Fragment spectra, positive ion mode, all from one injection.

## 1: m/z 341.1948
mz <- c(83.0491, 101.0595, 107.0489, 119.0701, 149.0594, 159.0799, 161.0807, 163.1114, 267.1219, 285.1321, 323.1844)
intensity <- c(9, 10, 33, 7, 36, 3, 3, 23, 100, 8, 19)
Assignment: Composition C18H29O6+; not identified further. Class: Benzene and substituted derivatives. (p = 1.00). It comes off at 4.3 min.
Peak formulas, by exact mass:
  323.1844 C18H27O5+ (H2O lost)
  285.1321 C14H21O6+ (C4H8 lost)
  267.1219 C14H19O5+ (C4H10O lost)
  163.1114 C11H15O+
  149.0594 C9H9O2+
  119.0701 C5H11O3+
  107.0489 C7H7O+
  101.0595 C5H9O2+
  83.0491 C5H7O+

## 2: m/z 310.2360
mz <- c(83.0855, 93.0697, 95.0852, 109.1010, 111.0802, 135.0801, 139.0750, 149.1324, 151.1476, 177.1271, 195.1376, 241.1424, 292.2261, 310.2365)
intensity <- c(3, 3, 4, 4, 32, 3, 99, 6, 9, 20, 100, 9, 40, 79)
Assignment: Composition C18H32NO3+; not identified further. (p = 0.99). It comes off at 4.4 min.
Peak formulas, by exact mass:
  310.2365 C18H32NO3+ precursor
  292.2261 C18H30NO2+ (H2O lost)
  195.1376 C12H19O2+
  177.1271 C12H17O+
  151.1476 C11H19+
  149.1324 C11H17+
  139.0750 C8H11O2+
  111.0802 C7H11O+
  109.1010 C8H13+
  95.0852 C7H11+

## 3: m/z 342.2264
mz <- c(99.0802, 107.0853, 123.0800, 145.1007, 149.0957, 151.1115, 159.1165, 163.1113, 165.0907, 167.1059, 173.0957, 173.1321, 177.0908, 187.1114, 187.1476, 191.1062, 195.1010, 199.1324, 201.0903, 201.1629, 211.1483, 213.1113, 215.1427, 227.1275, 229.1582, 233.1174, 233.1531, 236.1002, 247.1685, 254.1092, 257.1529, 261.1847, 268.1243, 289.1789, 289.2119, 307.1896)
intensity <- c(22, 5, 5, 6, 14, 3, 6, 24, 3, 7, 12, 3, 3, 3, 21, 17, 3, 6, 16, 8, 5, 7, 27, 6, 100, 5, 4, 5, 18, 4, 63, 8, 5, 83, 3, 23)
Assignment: Ion C18H32NO5+, likely [M+NH4]+ of C18H28O5; structure open. (p = 0.98). It comes off at 4.4 min.
Peak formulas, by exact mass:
  307.1896 C18H27O4+ (H2O + NH3 lost)
  289.1789 C18H25O3+ (2 H2O + NH3 lost)
  261.1847 C17H25O2+ (CH7NO3 lost)
  257.1529 C17H21O2+ (CH11NO3 lost)
  247.1685 C16H23O2+ (C2H9NO3 lost)
  229.1582 C16H21O+
  227.1275 C12H19O4+
  215.1427 C15H19O+
  213.1113 C11H17O4+
  211.1483 C16H19+
  201.1629 C15H21+
  199.1324 C11H19O3+
  187.1476 C14H19+
  173.0957 C12H13O+
  167.1059 C10H15O2+
  163.1113 C11H15O+
  159.1165 C12H15+
  149.0957 C10H13O+
  145.1007 C11H13+
  123.0800 C8H11O+
  107.0853 C8H11+
  99.0802 C6H11O+
Chance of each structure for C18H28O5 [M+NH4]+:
  CC=C(C)C1CC=C(C)C(O)CC(=O)CC(OC)C(C)C(=O)O1 (0.12)
  none of these (0.88)

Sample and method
Organism: Homo sapiens
MS platform: Q Exactive
Preparation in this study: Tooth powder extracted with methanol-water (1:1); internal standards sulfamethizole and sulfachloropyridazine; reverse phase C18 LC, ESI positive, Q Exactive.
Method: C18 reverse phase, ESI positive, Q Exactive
Material: tooth powder
Extract: methanol-water (1:1)
Clinical group: no disease reported
Title: phase2 1000 teeth
Accession: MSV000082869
